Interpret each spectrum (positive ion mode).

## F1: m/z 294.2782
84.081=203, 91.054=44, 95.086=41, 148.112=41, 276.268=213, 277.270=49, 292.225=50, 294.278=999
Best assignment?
Likely formula C19H35NO ([M+H]+, ion C19H36NO+). Retention time: 6.6 min.
Assigned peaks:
- 84.081 C5H10N+
- 91.054 C7H7+
- 95.086 C7H11+
- 148.112 C10H14N+
- 276.268 C19H34N+ (loss of H2O)
- 294.278 precursor
Chance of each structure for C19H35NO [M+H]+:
- 1,1-dicyclohexyl-3-pyrrolidin-1-ylpropan-1-ol, OC(CCN1CCCC1)(C1CCCCC1)C1CCCCC1 13%
- CCC(O)C(C)CCC(C)C=C1CC(C)C2CCCN2C1 5%
- CCCCC(C=C1CN2CCCC2C(C)(O)C1)CCCC 5%
- CCCC(C)CCC(C)C=C1CN2CCCC2C(C)(O)C1 (in silico) 3%
- other 74%

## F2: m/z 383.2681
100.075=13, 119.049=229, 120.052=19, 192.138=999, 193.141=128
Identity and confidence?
Composition C24H35N2O2+; not identified further. Likely class: Benzene and substituted derivatives. Retention time: 7.1 min.
Assigned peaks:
- 119.049 C8H7O+
- 192.138 C12H18NO+

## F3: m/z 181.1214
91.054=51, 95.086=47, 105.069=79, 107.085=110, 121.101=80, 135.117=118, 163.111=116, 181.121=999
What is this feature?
Formula C11H16O2, ion [M+H]+. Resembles Dihydroactinidiolide (CC1(C)CCCC2(C)OC(=O)C=C12) but not peak for peak; possibly an isomer. Class: Benzofurans. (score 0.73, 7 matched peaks). Retention time: 7.1 min.
Assigned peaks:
- 91.054 C7H7+ (loss of C4H10O2)
- 95.086 C7H11+ (loss of C4H6O2)
- 105.069 C8H9+ (loss of C3H8O2)
- 107.085 C8H11+ (loss of C3H6O2)
- 121.101 C9H13+ (loss of C2H4O2)
- 135.117 C10H15+ (loss of CH2O2)
- 163.111 C11H15O+ (loss of H2O)
- 181.121 precursor

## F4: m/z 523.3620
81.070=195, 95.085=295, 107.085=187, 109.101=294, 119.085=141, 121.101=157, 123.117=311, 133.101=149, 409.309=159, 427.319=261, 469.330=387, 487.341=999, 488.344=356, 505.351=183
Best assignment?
Composition C30H51O7+; not identified further. Retention time: 7.3 min.
Assigned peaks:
- 81.070 C6H9+
- 95.085 C7H11+
- 107.085 C8H11+
- 109.101 C8H13+
- 119.085 C9H11+
- 121.101 C9H13+
- 123.117 C9H15+
- 133.101 C10H13+
- 409.309 C28H41O2+
- 427.319 C28H43O3+ (loss of C2H8O4)
- 469.330 C30H45O4+ (loss of 3 H2O)
- 487.341 C30H47O5+ (loss of 2 H2O)
- 505.351 C30H49O6+ (loss of H2O)

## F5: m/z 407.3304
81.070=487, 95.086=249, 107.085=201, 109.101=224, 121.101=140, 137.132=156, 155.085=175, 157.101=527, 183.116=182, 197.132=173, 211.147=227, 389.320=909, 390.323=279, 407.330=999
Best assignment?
Ion formula probably C29H43O+. Retention time: 8.4 min.
Assigned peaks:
- 81.070 C6H9+
- 95.086 C7H11+
- 107.085 C8H11+
- 109.101 C8H13+
- 121.101 C9H13+
- 137.132 C10H17+
- 155.085 C12H11+
- 157.101 C12H13+
- 183.116 C14H15+
- 197.132 C15H17+
- 211.147 C16H19+
- 389.320 C29H41+ (loss of H2O)
- 407.330 precursor

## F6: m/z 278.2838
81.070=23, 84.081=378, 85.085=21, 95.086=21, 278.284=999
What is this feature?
Composition C19H36N+; not identified further. Retention time: 8.6 min.
Assigned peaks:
- 81.070 C6H9+
- 84.081 C5H10N+
- 95.086 C7H11+
- 278.284 precursor
Chance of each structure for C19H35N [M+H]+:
- Perhexiline, C1CCC(C(CC2CCCCN2)C2CCCCC2)CC1 18%
- C=CCCCCCCCC1CCC2CCCCC(C)N12 8%
- 277D 2,5-Pyrrolidine trans, C=CCCCCCCCC1CCC(CCCCC=C)N1 5%
- other 69%

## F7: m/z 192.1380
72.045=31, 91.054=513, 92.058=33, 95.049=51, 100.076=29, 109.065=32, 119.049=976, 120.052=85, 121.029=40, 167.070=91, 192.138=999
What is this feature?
Composition C12H18NO+; not identified further. Likely class: Benzene and substituted derivatives. Retention time: 8.7 min.
Assigned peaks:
- 91.054 C7H7+
- 95.049 C6H7O+ (loss of C6H11N)
- 119.049 C8H7O+ (loss of C4H11N)
- 192.138 precursor

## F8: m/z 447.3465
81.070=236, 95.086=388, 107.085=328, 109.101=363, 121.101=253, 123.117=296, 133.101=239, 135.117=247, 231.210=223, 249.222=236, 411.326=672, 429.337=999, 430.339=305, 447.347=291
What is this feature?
Composition C28H47O4+; not identified further. Likely class: Steroids and steroid derivatives. Retention time: 9.0 min.
Assigned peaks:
- 81.070 C6H9+
- 95.086 C7H11+
- 107.085 C8H11+
- 109.101 C8H13+
- 121.101 C9H13+
- 123.117 C9H15+
- 133.101 C10H13+
- 135.117 C10H15+
- 231.210 C17H27+
- 249.222 C17H29O+
- 411.326 C28H43O2+ (loss of 2 H2O)
- 429.337 C28H45O3+ (loss of H2O)
- 447.347 precursor

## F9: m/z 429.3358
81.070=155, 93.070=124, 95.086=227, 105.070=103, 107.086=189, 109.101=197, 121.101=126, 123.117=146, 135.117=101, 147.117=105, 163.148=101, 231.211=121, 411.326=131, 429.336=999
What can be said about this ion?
Composition C28H45O3+; not identified further. Retention time: 9.1 min.
Assigned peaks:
- 81.070 C6H9+
- 93.070 C7H9+
- 95.086 C7H11+
- 105.070 C8H9+
- 107.086 C8H11+
- 109.101 C8H13+
- 121.101 C9H13+
- 123.117 C9H15+
- 135.117 C10H15+
- 147.117 C11H15+
- 163.148 C12H19+
- 231.211 C17H27+
- 411.326 C28H43O2+ (loss of H2O)
- 429.336 precursor

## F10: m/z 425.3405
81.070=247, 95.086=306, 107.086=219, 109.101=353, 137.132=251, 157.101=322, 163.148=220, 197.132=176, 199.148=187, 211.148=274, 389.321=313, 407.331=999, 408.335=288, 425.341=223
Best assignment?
Composition C29H45O2+; not identified further. Likely class: Steroids and steroid derivatives. Retention time: 9.1 min.
Assigned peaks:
- 81.070 C6H9+
- 95.086 C7H11+
- 107.086 C8H11+
- 109.101 C8H13+
- 137.132 C10H17+
- 157.101 C12H13+
- 163.148 C12H19+
- 197.132 C15H17+
- 199.148 C15H19+
- 211.148 C16H19+
- 389.321 C29H41+ (loss of 2 H2O)
- 407.331 C29H43O+ (loss of H2O)
- 425.341 precursor

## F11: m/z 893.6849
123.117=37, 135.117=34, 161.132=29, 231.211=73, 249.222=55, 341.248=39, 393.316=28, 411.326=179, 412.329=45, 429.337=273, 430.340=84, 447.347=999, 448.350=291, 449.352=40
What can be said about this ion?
Composition C56H93O8+; not identified further. Likely class: Steroids and steroid derivatives. Retention time: 9.1 min.
Assigned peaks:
- 231.211 C17H27+
- 249.222 C17H29O+
- 411.326 C28H43O2+
- 429.337 C28H45O3+
- 447.347 C28H47O4+

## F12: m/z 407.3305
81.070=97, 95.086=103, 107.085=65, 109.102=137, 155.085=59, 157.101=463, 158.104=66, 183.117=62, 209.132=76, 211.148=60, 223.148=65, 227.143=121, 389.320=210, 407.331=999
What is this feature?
Ion formula probably C29H43O+. Retention time: 9.2 min.
Assigned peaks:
- 81.070 C6H9+
- 95.086 C7H11+
- 107.085 C8H11+
- 109.102 C8H13+
- 155.085 C12H11+
- 157.101 C12H13+
- 183.117 C14H15+
- 209.132 C16H17+
- 211.148 C16H19+
- 223.148 C17H19+
- 227.143 C16H19O+
- 389.320 C29H41+ (loss of H2O)
- 407.331 precursor

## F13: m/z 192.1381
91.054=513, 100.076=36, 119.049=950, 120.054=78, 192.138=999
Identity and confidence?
Composition C12H18NO+; not identified further. Likely class: Benzene and substituted derivatives. Retention time: 9.2 min.
Assigned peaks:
- 91.054 C7H7+
- 119.049 C8H7O+ (loss of C4H11N)
- 192.138 precursor

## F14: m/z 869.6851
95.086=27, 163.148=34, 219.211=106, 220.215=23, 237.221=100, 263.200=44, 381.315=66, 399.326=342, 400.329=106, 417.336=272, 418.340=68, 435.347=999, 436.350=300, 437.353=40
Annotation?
Composition C54H93O8+; not identified further. Retention time: 9.4 min.
Assigned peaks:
- 219.211 C16H27+
- 237.221 C16H29O+
- 263.200 C17H27O2+
- 381.315 C27H41O+
- 399.326 C27H43O2+
- 417.336 C27H45O3+
- 435.347 C27H47O4+

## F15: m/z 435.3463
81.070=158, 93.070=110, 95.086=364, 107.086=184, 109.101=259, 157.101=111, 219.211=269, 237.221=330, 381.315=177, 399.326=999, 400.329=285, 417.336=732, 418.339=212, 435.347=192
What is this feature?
Composition C27H47O4+; not identified further. Retention time: 9.4 min.
Assigned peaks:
- 81.070 C6H9+
- 93.070 C7H9+
- 95.086 C7H11+
- 107.086 C8H11+
- 109.101 C8H13+
- 157.101 C12H13+
- 219.211 C16H27+
- 237.221 C16H29O+
- 381.315 C27H41O+ (loss of 3 H2O)
- 399.326 C27H43O2+ (loss of 2 H2O)
- 417.336 C27H45O3+ (loss of H2O)
- 435.347 precursor

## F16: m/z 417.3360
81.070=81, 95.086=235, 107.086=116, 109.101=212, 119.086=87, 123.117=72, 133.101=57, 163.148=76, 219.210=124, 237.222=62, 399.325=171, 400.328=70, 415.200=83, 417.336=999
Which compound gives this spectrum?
Composition C27H45O3+; not identified further. Possibly an in-source product of F14. Retention time: 9.4 min.
Assigned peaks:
- 81.070 C6H9+
- 95.086 C7H11+
- 107.086 C8H11+
- 109.101 C8H13+
- 119.086 C9H11+
- 123.117 C9H15+
- 133.101 C10H13+
- 163.148 C12H19+
- 219.210 C16H27+
- 237.222 C16H29O+
- 399.325 C27H43O2+ (loss of H2O)
- 417.336 precursor

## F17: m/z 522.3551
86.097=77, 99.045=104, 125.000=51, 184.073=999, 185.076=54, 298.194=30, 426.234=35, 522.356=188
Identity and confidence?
Composition C26H53NO7P+; not identified further. Likely class: Glycerophospholipids. Retention time: 10.0 min.
Assigned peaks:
- 86.097 C5H12N+
- 99.045 C5H7O2+
- 125.000 C2H6O4P+
- 184.073 C5H15NO4P+
- 522.356 precursor

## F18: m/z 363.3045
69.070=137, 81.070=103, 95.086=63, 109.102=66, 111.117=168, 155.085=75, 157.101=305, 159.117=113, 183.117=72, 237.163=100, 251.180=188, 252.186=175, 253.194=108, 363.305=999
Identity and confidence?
Composition C27H39+; not identified further. Likely class: Steroids and steroid derivatives. Retention time: 10.2 min.
Assigned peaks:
- 69.070 C5H9+
- 81.070 C6H9+
- 95.086 C7H11+
- 109.102 C8H13+
- 111.117 C8H15+
- 155.085 C12H11+
- 157.101 C12H13+
- 159.117 C12H15+
- 183.117 C14H15+
- 237.163 C18H21+
- 251.180 C19H23+
- 252.186 C19H24+•
- 253.194 C19H25+
- 363.305 precursor

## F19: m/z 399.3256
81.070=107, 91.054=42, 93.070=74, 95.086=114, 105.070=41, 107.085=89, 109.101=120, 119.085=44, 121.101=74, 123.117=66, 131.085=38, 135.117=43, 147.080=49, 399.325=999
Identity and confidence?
Composition C27H43O2+; not identified further. Retention time: 10.7 min.
Assigned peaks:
- 81.070 C6H9+
- 91.054 C7H7+
- 93.070 C7H9+
- 95.086 C7H11+
- 105.070 C8H9+
- 107.085 C8H11+
- 109.101 C8H13+
- 119.085 C9H11+
- 121.101 C9H13+
- 123.117 C9H15+
- 131.085 C10H11+
- 135.117 C10H15+
- 147.080 C10H11O+
- 399.325 precursor

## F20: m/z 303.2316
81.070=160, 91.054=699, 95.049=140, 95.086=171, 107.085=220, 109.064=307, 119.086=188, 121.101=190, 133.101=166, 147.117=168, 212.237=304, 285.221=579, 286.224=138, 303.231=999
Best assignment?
Likely formula C20H30O2 ([M+H]+, ion C20H31O2+). Retention time: 10.7 min.
Assigned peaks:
- 81.070 C6H9+
- 91.054 C7H7+
- 95.049 C6H7O+
- 95.086 C7H11+
- 107.085 C8H11+
- 109.064 C7H9O+
- 119.086 C9H11+
- 121.101 C9H13+
- 133.101 C10H13+
- 147.117 C11H15+
- 285.221 C20H29O+ (loss of H2O)
- 303.231 precursor
Chance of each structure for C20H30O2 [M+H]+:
- Mibolerone, CC1CC2=CC(=O)CCC2C2CCC3(C)C(CCC3(C)O)C12 48%
- Norethandrolone, CCC1(O)CCC2C3CCC4=CC(=O)CCC4C3CCC21C 20%
- Oxendolone, CCC1CC2C3CCC4=CC(=O)CCC4C3CCC2(C)C1O 10%
- Metogest, CC1(C)CC2C3CCC4=CC(=O)CCC4C3CCC2(C)C1O 4%
- CCC12CCC3C4CCC(=O)C=C4CCC3C1CCC2(C)O 4%
- other 14%

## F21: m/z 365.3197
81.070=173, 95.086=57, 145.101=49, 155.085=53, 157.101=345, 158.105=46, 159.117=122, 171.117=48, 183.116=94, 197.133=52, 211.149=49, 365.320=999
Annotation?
Ion formula probably C27H41+. Retention time: 11.1 min.
Assigned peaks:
- 81.070 C6H9+
- 95.086 C7H11+
- 145.101 C11H13+
- 155.085 C12H11+
- 157.101 C12H13+
- 159.117 C12H15+
- 171.117 C13H15+
- 183.116 C14H15+
- 197.133 C15H17+
- 211.149 C16H19+
- 365.320 precursor

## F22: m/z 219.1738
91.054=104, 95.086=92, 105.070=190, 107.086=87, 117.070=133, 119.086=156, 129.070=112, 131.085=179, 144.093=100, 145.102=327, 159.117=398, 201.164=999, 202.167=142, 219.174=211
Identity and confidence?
Composition C15H23O+; not identified further. Retention time: 11.2 min.
Assigned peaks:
- 91.054 C7H7+
- 95.086 C7H11+
- 105.070 C8H9+
- 107.086 C8H11+
- 117.070 C9H9+
- 119.086 C9H11+
- 131.085 C10H11+ (loss of C5H12O)
- 145.102 C11H13+ (loss of C4H10O)
- 159.117 C12H15+ (loss of C3H8O)
- 201.164 C15H21+ (loss of H2O)
- 219.174 precursor

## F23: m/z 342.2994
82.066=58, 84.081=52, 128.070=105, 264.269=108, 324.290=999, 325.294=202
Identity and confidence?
Composition C20H40NO3+; not identified further. Retention time: 11.6 min.
Assigned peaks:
- 82.066 C5H8N+
- 84.081 C5H10N+
- 128.070 C6H10NO2+
- 264.269 C18H34N+ (loss of C2H6O3)
- 324.290 C20H38NO2+ (loss of H2O)

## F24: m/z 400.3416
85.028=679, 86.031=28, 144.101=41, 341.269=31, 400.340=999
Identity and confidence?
Composition C23H46NO4+; not identified further. Likely class: Fatty Acyls. Retention time: 12.0 min.
Assigned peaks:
- 85.028 C4H5O2+
- 144.101 C7H14NO2+
- 341.269 C20H37O4+ (loss of C3H9N)
- 400.340 precursor

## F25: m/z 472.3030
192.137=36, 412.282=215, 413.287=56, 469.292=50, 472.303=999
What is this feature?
Likely formula C26H43NO5 ([M+Na]+, ion C26H43NNaO5+). Retention time: 14.0 min.
Assigned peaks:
- 412.282 C24H39NNaO3+ (loss of C2H4O2)
- 472.303 precursor

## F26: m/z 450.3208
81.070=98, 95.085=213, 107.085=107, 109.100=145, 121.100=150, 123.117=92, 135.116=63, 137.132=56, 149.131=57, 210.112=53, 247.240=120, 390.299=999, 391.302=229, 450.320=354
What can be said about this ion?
Composition C26H44NO5+; not identified further. Retention time: 14.1 min.
Assigned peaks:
- 81.070 C6H9+
- 95.085 C7H11+
- 107.085 C8H11+
- 109.100 C8H13+
- 121.100 C9H13+
- 123.117 C9H15+
- 135.116 C10H15+
- 137.132 C10H17+
- 210.112 C11H16NO3+
- 247.240 C18H31+
- 390.299 C24H40NO3+ (loss of C2H4O2)
- 450.320 precursor

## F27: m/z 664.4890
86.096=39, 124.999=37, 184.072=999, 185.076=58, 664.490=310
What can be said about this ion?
Likely formula C35H70NO8P ([M+H]+, ion C35H71NO8P+). Likely class: Glycerophospholipids. Retention time: 14.4 min.
Assigned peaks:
- 184.072 C5H15NO4P+
- 664.490 precursor

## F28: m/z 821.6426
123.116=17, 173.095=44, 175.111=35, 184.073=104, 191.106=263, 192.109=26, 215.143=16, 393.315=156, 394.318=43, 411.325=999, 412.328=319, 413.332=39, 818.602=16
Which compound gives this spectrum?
Composition C56H85O4+; not identified further. Likely class: Steroids and steroid derivatives. Retention time: 14.5 min.
Assigned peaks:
- 173.095 C12H13O+
- 184.073 C9H12O4+•
- 191.106 C12H15O2+
- 393.315 C28H41O+
- 411.325 C28H43O2+

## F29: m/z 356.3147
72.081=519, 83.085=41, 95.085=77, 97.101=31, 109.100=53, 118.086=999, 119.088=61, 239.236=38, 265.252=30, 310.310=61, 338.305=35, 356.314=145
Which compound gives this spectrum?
Likely formula C21H41NO3 ([M+H]+, ion C21H42NO3+). Likely class: Carboxylic acids and derivatives. Retention time: 14.5 min.
Assigned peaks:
- 72.081 C4H10N+
- 83.085 C6H11+
- 95.085 C7H11+
- 109.100 C8H13+
- 118.086 C5H12NO2+
- 310.310 C20H40NO+ (loss of CH2O2)
- 356.314 precursor
Chance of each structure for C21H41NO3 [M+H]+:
- N-Palmitoyl valine, CCCCCCCCCCCCCCCC(=O)NC(C(=O)O)C(C)C 30%
- 2-(hexadecanoylamino)pentanoic acid, CCCCCCCCCCCCCCCC(=O)NC(CCC)C(=O)O 4%
- other 66%

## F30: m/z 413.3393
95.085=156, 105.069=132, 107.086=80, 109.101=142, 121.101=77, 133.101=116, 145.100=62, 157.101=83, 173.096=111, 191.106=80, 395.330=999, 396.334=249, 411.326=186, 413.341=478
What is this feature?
Composition C28H45O2+; not identified further. Retention time: 14.8 min.
Assigned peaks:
- 95.085 C7H11+
- 105.069 C8H9+
- 107.086 C8H11+
- 109.101 C8H13+
- 121.101 C9H13+
- 133.101 C10H13+
- 157.101 C12H13+
- 173.096 C12H13O+
- 191.106 C12H15O2+
- 395.330 C28H43O+ (loss of H2O)
- 413.341 precursor

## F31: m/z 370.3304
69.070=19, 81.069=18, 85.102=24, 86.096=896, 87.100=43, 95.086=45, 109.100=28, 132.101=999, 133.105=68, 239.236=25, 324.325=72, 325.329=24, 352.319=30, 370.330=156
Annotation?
[M+H]+, C22H43NO3, CCCCCCCCCCCCCCCC(=O)NC(CC(C)C)C(=O)O, Leu-C16:0 [level 2] Chain isomers are possible. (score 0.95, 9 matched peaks). Retention time: 15.1 min.
Assigned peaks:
- 81.069 C6H9+
- 85.102 C6H13+
- 86.096 C5H12N+
- 95.086 C7H11+
- 109.100 C8H13+
- 132.101 C6H14NO2+
- 239.236 C16H31O+
- 370.330 precursor

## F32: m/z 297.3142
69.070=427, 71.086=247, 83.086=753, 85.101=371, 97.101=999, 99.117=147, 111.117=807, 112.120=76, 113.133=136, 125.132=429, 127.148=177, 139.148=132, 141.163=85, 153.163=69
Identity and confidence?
Composition C20H41O+; not identified further. Retention time: 15.1 min.
Assigned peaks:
- 69.070 C5H9+
- 71.086 C5H11+
- 83.086 C6H11+
- 85.101 C6H13+
- 97.101 C7H13+
- 99.117 C7H15+
- 111.117 C8H15+
- 113.133 C8H17+
- 125.132 C9H17+
- 127.148 C9H19+
- 139.148 C10H19+
- 141.163 C10H21+
- 153.163 C11H21+

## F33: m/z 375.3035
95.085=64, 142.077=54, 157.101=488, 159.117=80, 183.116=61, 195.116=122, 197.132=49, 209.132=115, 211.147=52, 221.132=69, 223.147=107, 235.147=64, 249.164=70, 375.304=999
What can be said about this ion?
Composition C28H39+; not identified further. Retention time: 15.1 min.
Assigned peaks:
- 95.085 C7H11+
- 142.077 C11H10+•
- 157.101 C12H13+
- 159.117 C12H15+
- 183.116 C14H15+
- 195.116 C15H15+
- 197.132 C15H17+
- 209.132 C16H17+
- 211.147 C16H19+
- 221.132 C17H17+
- 223.147 C17H19+
- 235.147 C18H19+
- 249.164 C19H21+
- 375.304 precursor

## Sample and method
Organism: Lamellodysidea (sponge)
Study design: Marine sponges of many genera from several tropical locations were profiled by LC-MS/MS to study bromotyrosine alkaloids and their link to the microbiome. The design is observational, comparing sponge genera, with technical replicate injections per specimen.
Sample metadata: extract: dichloromethane-methanol (1:1); material: frozen sponge tissue; setting: Solomon Islands; method: C18 reversed phase, positive ESI, Bruker ImpactII Qq-TOF
Project: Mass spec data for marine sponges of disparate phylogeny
